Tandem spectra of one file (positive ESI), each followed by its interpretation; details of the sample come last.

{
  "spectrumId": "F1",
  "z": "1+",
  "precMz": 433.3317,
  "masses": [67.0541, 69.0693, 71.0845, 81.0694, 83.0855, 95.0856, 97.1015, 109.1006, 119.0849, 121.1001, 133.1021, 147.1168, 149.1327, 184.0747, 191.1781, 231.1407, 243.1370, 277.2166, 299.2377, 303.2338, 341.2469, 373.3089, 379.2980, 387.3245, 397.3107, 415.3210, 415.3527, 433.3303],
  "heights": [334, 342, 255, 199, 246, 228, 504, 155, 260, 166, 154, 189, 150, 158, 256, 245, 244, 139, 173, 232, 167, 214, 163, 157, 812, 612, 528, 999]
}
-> The ion is C27H45O4+. Estimated probability 0.98.
Assigned peaks: 67.0541: C5H7+ | 69.0693: C5H9+ | 71.0845: C5H11+ | 81.0694: C6H9+ | 83.0855: C6H11+ | 95.0856: C7H11+ | 97.1015: C7H13+ | 109.1006: C8H13+ | 119.0849: C9H11+ | 121.1001: C9H13+ | 147.1168: C11H15+ | 149.1327: C11H17+ | 277.2166: C18H29O2+ | 373.3089: C25H41O2+ (C2H4O2 lost) | 379.2980: C27H39O+ (3 H2O lost) | 387.3245: C26H43O2+ (CH2O2 lost) | 397.3107: C27H41O2+ (2 H2O lost) | 415.3210: C27H43O3+ (H2O lost) | 433.3303: C27H45O4+ (precursor)
Ranked candidates for C27H44O4 [M+H]+: 0.27 Calcitetrol, C=C1C(=CC=C2CCCC3(C)C2CCC3C(C)CCC(O)C(C)(C)O)CC(O)CC1O | 0.04 1-alpha-25,26-dihydroxy-vitamin D3, C=C1C(=CC=C2CCCC3(C)C2CCC3C(C)CCCC(C)(O)CO)CC(O)CC1O | 0.69 other

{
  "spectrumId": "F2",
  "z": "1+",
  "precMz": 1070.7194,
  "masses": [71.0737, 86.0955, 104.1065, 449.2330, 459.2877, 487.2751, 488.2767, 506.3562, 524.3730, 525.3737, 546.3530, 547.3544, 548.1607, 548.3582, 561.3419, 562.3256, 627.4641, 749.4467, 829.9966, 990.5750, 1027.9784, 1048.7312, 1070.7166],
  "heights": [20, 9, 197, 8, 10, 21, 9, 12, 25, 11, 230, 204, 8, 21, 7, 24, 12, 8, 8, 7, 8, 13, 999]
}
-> Not annotated.

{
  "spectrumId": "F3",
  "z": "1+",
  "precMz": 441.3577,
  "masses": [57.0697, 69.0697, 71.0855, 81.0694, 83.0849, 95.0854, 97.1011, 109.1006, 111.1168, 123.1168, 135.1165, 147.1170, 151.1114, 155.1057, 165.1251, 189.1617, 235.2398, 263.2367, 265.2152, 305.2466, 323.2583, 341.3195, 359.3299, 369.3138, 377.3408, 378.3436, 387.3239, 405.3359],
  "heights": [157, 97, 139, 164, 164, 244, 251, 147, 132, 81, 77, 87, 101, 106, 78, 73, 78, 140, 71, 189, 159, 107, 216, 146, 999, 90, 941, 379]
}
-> Ion C26H49O5+, likely [M+H]+ of C26H48O5; structure open. Estimated probability 0.91.
Assigned peaks: 57.0697: C4H9+ | 69.0697: C5H9+ | 71.0855: C5H11+ | 81.0694: C6H9+ | 83.0849: C6H11+ | 95.0854: C7H11+ | 97.1011: C7H13+ | 109.1006: C8H13+ | 111.1168: C8H15+ | 123.1168: C9H15+ | 135.1165: C10H15+ | 147.1170: C11H15+ | 151.1114: C10H15O+ | 155.1057: C9H15O2+ | 263.2367: C18H31O+ | 265.2152: C17H29O2+ | 323.2583: C20H35O3+ | 341.3195: C25H41+ | 359.3299: C25H43O+ (CH6O4 lost) | 369.3138: C26H41O+ (H8O4 lost) | 377.3408: C25H45O2+ (CH2O2 + H2O lost) | 387.3239: C26H43O2+ (3 H2O lost) | 405.3359: C26H45O3+ (2 H2O lost)

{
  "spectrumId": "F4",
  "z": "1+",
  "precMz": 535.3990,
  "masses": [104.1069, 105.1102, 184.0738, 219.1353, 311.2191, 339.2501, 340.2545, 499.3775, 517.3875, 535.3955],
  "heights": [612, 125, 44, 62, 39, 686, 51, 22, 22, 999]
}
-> No annotation.

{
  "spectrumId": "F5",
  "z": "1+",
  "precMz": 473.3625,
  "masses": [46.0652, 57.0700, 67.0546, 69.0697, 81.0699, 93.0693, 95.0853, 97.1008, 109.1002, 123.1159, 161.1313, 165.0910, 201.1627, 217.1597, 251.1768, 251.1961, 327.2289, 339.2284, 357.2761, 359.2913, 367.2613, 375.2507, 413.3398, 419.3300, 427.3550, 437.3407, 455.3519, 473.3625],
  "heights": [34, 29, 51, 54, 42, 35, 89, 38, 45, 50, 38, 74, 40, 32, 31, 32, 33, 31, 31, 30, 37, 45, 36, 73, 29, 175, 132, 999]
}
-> The ion is C30H49O4+. Estimated probability 0.98.
Assigned peaks: 57.0700: C4H9+ | 67.0546: C5H7+ | 69.0697: C5H9+ | 81.0699: C6H9+ | 93.0693: C7H9+ | 95.0853: C7H11+ | 97.1008: C7H13+ | 109.1002: C8H13+ | 123.1159: C9H15+ | 161.1313: C12H17+ | 165.0910: C10H13O2+ | 201.1627: C15H21+ | 413.3398: C28H45O2+ (C2H4O2 lost) | 419.3300: C30H43O+ (3 H2O lost) | 427.3550: C29H47O2+ (CH2O2 lost) | 437.3407: C30H45O2+ (2 H2O lost) | 455.3519: C30H47O3+ (H2O lost) | 473.3625: C30H49O4+ (precursor)

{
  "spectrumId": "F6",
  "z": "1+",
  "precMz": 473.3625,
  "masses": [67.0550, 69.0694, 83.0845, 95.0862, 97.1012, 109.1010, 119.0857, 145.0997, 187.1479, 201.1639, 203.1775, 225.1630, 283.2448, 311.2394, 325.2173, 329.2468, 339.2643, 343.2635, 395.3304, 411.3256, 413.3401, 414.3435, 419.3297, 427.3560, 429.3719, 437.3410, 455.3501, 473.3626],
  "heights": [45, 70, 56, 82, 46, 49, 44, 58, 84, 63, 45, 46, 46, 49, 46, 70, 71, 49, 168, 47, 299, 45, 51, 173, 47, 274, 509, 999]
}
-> The ion is C30H49O4+. Estimated probability 1.00.
Assigned peaks: 67.0550: C5H7+ | 69.0694: C5H9+ | 83.0845: C6H11+ | 95.0862: C7H11+ | 97.1012: C7H13+ | 109.1010: C8H13+ | 119.0857: C9H11+ | 187.1479: C14H19+ | 201.1639: C15H21+ | 225.1630: C17H21+ | 329.2468: C22H33O2+ | 343.2635: C23H35O2+ | 395.3304: C28H43O+ (C2H6O3 lost) | 411.3256: C28H43O2+ (C2H6O2 lost) | 413.3401: C28H45O2+ (C2H4O2 lost) | 419.3297: C30H43O+ (3 H2O lost) | 427.3560: C29H47O2+ (CH2O2 lost) | 429.3719: C29H49O2+ (CO2 lost) | 437.3410: C30H45O2+ (2 H2O lost) | 455.3501: C30H47O3+ (H2O lost) | 473.3626: C30H49O4+ (precursor)

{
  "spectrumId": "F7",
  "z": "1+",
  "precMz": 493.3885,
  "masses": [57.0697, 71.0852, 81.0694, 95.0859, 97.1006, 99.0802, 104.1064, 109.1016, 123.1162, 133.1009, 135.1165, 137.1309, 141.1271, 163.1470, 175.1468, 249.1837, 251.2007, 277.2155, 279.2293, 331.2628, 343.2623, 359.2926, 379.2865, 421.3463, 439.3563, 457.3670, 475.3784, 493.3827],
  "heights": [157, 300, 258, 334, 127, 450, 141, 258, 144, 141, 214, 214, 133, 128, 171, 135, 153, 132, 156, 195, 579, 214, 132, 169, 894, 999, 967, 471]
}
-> The ion is C30H53O5+. Estimated probability 0.99.
Assigned peaks: 57.0697: C4H9+ | 71.0852: C5H11+ | 81.0694: C6H9+ | 95.0859: C7H11+ | 97.1006: C7H13+ | 99.0802: C6H11O+ | 109.1016: C8H13+ | 123.1162: C9H15+ | 133.1009: C10H13+ | 135.1165: C10H15+ | 141.1271: C9H17O+ | 163.1470: C12H19+ | 249.1837: C16H25O2+ | 251.2007: C16H27O2+ | 277.2155: C18H29O2+ | 331.2628: C22H35O2+ | 421.3463: C30H45O+ (H8O4 lost) | 439.3563: C30H47O2+ (3 H2O lost) | 457.3670: C30H49O3+ (2 H2O lost) | 475.3784: C30H51O4+ (H2O lost) | 493.3827: C30H53O5+ (precursor)

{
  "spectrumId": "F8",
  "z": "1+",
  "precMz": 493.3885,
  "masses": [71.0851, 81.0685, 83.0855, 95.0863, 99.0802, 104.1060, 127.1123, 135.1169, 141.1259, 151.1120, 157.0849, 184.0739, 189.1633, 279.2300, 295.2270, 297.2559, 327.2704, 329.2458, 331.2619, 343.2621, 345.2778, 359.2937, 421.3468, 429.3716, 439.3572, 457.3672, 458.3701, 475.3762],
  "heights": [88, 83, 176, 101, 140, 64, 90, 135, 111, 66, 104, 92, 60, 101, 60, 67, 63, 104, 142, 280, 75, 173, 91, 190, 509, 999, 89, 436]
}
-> The ion is C30H53O5+. Estimated probability 0.99.
Assigned peaks: 71.0851: C5H11+ | 83.0855: C6H11+ | 95.0863: C7H11+ | 99.0802: C6H11O+ | 127.1123: C8H15O+ | 135.1169: C10H15+ | 151.1120: C10H15O+ | 157.0849: C8H13O3+ | 189.1633: C14H21+ | 295.2270: C18H31O3+ | 331.2619: C22H35O2+ | 345.2778: C23H37O2+ | 359.2937: C24H39O2+ | 421.3468: C30H45O+ (H8O4 lost) | 429.3716: C29H49O2+ (CH2O2 + H2O lost) | 439.3572: C30H47O2+ (3 H2O lost) | 457.3672: C30H49O3+ (2 H2O lost) | 475.3762: C30H51O4+ (H2O lost)

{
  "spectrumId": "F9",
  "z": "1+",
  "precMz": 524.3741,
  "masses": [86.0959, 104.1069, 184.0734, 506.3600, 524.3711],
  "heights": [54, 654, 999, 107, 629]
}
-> Level 4: C33H50NO4+.
Assigned peaks: 86.0959: C5H12N+ | 104.1069: C5H14NO+ | 184.0734: C9H12O4+• | 524.3711: C33H50NO4+ (precursor)

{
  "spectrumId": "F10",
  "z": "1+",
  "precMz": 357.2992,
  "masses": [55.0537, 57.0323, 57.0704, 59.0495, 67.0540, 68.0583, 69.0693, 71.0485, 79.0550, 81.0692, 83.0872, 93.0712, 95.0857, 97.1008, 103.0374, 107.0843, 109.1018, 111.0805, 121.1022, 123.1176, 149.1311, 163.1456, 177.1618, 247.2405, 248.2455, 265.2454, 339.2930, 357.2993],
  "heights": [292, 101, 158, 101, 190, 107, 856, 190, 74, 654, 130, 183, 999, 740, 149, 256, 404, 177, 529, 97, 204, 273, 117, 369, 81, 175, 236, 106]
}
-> Lipid MG 18:1 (C21H40O4, [M+H]+); chains and positions are not fixed. Estimated probability 0.93.
Assigned peaks: 55.0537: C4H7+ | 57.0704: C4H9+ | 59.0495: C3H7O+ | 67.0540: C5H7+ | 69.0693: C5H9+ | 71.0485: C4H7O+ | 79.0550: C6H7+ | 81.0692: C6H9+ | 95.0857: C7H11+ | 97.1008: C7H13+ | 109.1018: C8H13+ | 111.0805: C7H11O+ | 123.1176: C9H15+ | 357.2993: C21H41O4+ (precursor)

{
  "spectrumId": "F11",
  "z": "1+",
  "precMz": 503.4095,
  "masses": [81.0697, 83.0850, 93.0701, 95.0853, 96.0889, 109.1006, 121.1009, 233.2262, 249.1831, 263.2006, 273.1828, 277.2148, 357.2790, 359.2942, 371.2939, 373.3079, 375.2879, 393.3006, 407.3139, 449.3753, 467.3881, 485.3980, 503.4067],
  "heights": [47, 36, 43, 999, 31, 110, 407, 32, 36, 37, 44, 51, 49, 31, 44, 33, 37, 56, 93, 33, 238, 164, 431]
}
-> The ion is C32H55O4+. Estimated probability 0.98.
Assigned peaks: 81.0697: C6H9+ | 93.0701: C7H9+ | 95.0853: C7H11+ | 109.1006: C8H13+ | 121.1009: C9H13+ | 357.2790: C24H37O2+ | 371.2939: C25H39O2+ | 393.3006: C24H41O4+ | 407.3139: C25H43O4+ (C7H12 lost) | 467.3881: C32H51O2+ (2 H2O lost) | 485.3980: C32H53O3+ (H2O lost) | 503.4067: C32H55O4+ (precursor)

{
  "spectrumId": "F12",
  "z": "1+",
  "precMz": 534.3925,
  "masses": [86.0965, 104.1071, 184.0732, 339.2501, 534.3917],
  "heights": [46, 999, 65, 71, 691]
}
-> The ion is C28H57NO6P+. Class: Glycerophospholipids. Estimated probability 0.99.
Assigned peaks: 86.0965: C5H12N+ | 104.1071: C5H14NO+ | 184.0732: C5H15NO4P+ | 534.3917: C28H57NO6P+ (precursor)

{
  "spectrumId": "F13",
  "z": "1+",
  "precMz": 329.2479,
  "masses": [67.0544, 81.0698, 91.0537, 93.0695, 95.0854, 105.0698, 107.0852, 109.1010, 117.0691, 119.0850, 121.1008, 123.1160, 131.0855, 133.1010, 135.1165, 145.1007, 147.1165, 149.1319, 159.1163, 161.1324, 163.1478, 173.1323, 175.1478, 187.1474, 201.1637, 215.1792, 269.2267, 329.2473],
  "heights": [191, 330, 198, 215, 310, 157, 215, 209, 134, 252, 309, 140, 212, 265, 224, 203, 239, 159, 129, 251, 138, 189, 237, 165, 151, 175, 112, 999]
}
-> The ion is C22H33O2+. Estimated probability 1.00.
Assigned peaks: 67.0544: C5H7+ | 81.0698: C6H9+ | 91.0537: C7H7+ | 93.0695: C7H9+ | 95.0854: C7H11+ | 105.0698: C8H9+ | 107.0852: C8H11+ | 109.1010: C8H13+ | 117.0691: C9H9+ | 119.0850: C9H11+ | 121.1008: C9H13+ | 123.1160: C9H15+ | 131.0855: C10H11+ | 133.1010: C10H13+ | 135.1165: C10H15+ | 145.1007: C11H13+ | 147.1165: C11H15+ | 149.1319: C11H17+ | 159.1163: C12H15+ | 161.1324: C12H17+ | 163.1478: C12H19+ | 173.1323: C13H17+ | 175.1478: C13H19+ | 187.1474: C14H19+ | 201.1637: C15H21+ | 215.1792: C16H23+ | 269.2267: C20H29+ (C2H4O2 lost) | 329.2473: C22H33O2+ (precursor)

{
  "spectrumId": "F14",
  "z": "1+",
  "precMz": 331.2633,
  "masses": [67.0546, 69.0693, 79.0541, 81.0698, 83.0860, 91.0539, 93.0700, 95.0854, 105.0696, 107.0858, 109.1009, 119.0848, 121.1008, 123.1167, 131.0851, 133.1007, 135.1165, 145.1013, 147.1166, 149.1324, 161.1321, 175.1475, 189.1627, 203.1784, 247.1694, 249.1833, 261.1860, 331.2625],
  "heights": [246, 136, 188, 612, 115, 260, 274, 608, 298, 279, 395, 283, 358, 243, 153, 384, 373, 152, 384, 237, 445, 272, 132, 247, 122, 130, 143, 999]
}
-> The ion is C22H35O2+. Estimated probability 1.00.
Assigned peaks: 67.0546: C5H7+ | 69.0693: C5H9+ | 79.0541: C6H7+ | 81.0698: C6H9+ | 83.0860: C6H11+ | 91.0539: C7H7+ | 93.0700: C7H9+ | 95.0854: C7H11+ | 105.0696: C8H9+ | 107.0858: C8H11+ | 109.1009: C8H13+ | 119.0848: C9H11+ | 121.1008: C9H13+ | 123.1167: C9H15+ | 131.0851: C10H11+ | 133.1007: C10H13+ | 135.1165: C10H15+ | 145.1013: C11H13+ | 147.1166: C11H15+ | 149.1324: C11H17+ | 161.1321: C12H17+ | 175.1475: C13H19+ | 189.1627: C14H21+ | 203.1784: C15H23+ | 247.1694: C16H23O2+ (C6H12 lost) | 331.2625: C22H35O2+ (precursor)

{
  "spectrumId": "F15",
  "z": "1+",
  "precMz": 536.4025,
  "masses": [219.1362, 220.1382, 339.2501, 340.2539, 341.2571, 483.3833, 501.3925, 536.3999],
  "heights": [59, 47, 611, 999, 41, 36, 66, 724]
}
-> Unassigned.

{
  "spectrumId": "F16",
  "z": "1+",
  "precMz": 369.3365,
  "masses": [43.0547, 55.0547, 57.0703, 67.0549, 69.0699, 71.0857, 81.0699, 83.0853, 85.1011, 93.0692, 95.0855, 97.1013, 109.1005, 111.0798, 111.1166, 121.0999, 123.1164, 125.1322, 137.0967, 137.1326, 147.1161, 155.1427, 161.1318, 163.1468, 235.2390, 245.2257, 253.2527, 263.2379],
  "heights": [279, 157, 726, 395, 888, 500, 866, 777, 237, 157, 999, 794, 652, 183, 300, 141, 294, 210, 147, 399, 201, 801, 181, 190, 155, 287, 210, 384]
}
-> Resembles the [M+H]+ spectrum of Methyl 12-hydroxyoctadecanoate (CCCCCCC(O)CCCCCCCCCCC(=O)OC, m/z 315.2894); the precursor differs by +C4H6. Ion C23H45O3+, neutral C23H44O3. The formula is firmer than the structure.
Assigned peaks: 43.0547: C3H7+ | 55.0547: C4H7+ | 57.0703: C4H9+ | 67.0549: C5H7+ | 69.0699: C5H9+ | 71.0857: C5H11+ | 81.0699: C6H9+ | 83.0853: C6H11+ | 85.1011: C6H13+ | 93.0692: C7H9+ | 95.0855: C7H11+ | 97.1013: C7H13+ | 109.1005: C8H13+ | 111.0798: C7H11O+ | 111.1166: C8H15+ | 123.1164: C9H15+ | 125.1322: C9H17+ | 137.0967: C9H13O+ | 137.1326: C10H17+ | 147.1161: C11H15+ | 161.1318: C12H17+

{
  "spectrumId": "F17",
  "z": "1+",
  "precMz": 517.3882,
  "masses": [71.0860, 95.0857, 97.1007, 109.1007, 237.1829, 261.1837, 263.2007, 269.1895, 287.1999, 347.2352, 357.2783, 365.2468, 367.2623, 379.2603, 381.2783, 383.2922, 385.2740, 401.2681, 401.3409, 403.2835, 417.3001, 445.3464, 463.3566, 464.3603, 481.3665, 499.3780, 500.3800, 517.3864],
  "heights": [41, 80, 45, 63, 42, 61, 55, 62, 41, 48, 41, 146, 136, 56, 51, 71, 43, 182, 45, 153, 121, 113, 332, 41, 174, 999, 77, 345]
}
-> Best ion formula, uncertain: C32H53O5+. This ion alone may not settle the call. Estimated probability 0.77.
Assigned peaks: 71.0860: C5H11+ | 95.0857: C7H11+ | 97.1007: C7H13+ | 109.1007: C8H13+ | 261.1837: C17H25O2+ | 263.2007: C17H27O2+ | 269.1895: C19H25O+ | 287.1999: C19H27O2+ | 357.2783: C24H37O2+ | 385.2740: C25H37O3+ | 401.2681: C25H37O4+ | 401.3409: C27H45O2+ | 403.2835: C25H39O4+ | 417.3001: C26H41O4+ | 445.3464: C32H45O+ (H8O4 lost) | 463.3566: C32H47O2+ (3 H2O lost) | 481.3665: C32H49O3+ (2 H2O lost) | 499.3780: C32H51O4+ (H2O lost) | 517.3864: C32H53O5+ (precursor)

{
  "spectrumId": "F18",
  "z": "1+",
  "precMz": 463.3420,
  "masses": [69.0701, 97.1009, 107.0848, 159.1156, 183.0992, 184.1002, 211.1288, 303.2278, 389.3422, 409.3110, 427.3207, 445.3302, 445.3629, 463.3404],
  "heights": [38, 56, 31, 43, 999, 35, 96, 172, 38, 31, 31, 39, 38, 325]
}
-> Not annotated.

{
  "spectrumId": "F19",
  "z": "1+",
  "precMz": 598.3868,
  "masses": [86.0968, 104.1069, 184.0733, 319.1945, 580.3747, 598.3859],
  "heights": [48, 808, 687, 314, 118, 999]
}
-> LPC 24:5, C32H56NO7P, [M+H]+; lysophosphatidylcholine by its class-specific fragments. Double-bond position and branching are not determined.
Assigned peaks: 86.0968: C5H12N+ | 104.1069: C5H14NO+ | 184.0733: C5H15NO4P+ | 580.3747: C32H55NO6P+ (H2O lost) | 598.3859: C32H57NO7P+ (precursor)

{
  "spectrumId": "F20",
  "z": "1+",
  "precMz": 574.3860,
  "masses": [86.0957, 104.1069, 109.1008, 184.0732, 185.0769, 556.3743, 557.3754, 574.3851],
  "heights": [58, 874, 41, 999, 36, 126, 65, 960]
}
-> Level 3: LPC 22:3 | C30H56NO7P | [M+H]+.
Assigned peaks: 86.0957: C5H12N+ | 104.1069: C5H14NO+ | 109.1008: C8H13+ | 184.0732: C5H15NO4P+ | 556.3743: C30H55NO6P+ (H2O lost) | 574.3851: C30H57NO7P+ (precursor)

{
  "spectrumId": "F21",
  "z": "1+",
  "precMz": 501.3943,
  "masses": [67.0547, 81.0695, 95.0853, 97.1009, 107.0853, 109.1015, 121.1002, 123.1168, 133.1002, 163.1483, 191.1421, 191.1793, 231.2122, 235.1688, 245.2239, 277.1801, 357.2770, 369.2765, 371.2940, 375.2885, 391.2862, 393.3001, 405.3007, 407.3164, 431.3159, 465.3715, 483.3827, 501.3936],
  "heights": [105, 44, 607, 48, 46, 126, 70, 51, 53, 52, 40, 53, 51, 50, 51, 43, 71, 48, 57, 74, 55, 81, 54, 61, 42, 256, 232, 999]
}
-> The ion is C32H53O4+. Estimated probability 0.97.
Assigned peaks: 67.0547: C5H7+ | 81.0695: C6H9+ | 95.0853: C7H11+ | 97.1009: C7H13+ | 107.0853: C8H11+ | 109.1015: C8H13+ | 121.1002: C9H13+ | 123.1168: C9H15+ | 133.1002: C10H13+ | 163.1483: C12H19+ | 191.1421: C13H19O+ | 191.1793: C14H23+ | 235.1688: C15H23O2+ | 277.1801: C17H25O3+ | 371.2940: C25H39O2+ | 375.2885: C24H39O3+ | 393.3001: C24H41O4+ | 405.3007: C25H41O4+ (C7H12 lost) | 407.3164: C25H43O4+ (C7H10 lost) | 431.3159: C27H43O4+ (C5H10 lost) | 465.3715: C32H49O2+ (2 H2O lost) | 483.3827: C32H51O3+ (H2O lost) | 501.3936: C32H53O4+ (precursor)

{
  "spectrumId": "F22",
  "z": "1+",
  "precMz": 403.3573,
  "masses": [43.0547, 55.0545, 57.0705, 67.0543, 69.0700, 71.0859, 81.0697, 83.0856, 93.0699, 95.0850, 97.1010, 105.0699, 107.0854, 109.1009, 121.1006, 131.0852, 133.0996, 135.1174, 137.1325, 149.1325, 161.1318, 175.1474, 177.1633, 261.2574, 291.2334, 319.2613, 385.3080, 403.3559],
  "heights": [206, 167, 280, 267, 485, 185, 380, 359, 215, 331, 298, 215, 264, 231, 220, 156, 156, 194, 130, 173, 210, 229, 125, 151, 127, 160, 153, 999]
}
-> The ion is C27H47O2+. Estimated probability 1.00.
Assigned peaks: 43.0547: C3H7+ | 55.0545: C4H7+ | 57.0705: C4H9+ | 67.0543: C5H7+ | 69.0700: C5H9+ | 71.0859: C5H11+ | 81.0697: C6H9+ | 83.0856: C6H11+ | 93.0699: C7H9+ | 95.0850: C7H11+ | 97.1010: C7H13+ | 105.0699: C8H9+ | 107.0854: C8H11+ | 109.1009: C8H13+ | 121.1006: C9H13+ | 131.0852: C10H11+ | 135.1174: C10H15+ | 137.1325: C10H17+ | 149.1325: C11H17+ | 161.1318: C12H17+ | 175.1474: C13H19+ | 177.1633: C13H21+ | 261.2574: C19H33+ | 403.3559: C27H47O2+ (precursor)

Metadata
Sample origin: Homo sapiens
Mass spectrometer: 6545 Q-TOF LC/MS
Run details: dose: 20 uL injection
Data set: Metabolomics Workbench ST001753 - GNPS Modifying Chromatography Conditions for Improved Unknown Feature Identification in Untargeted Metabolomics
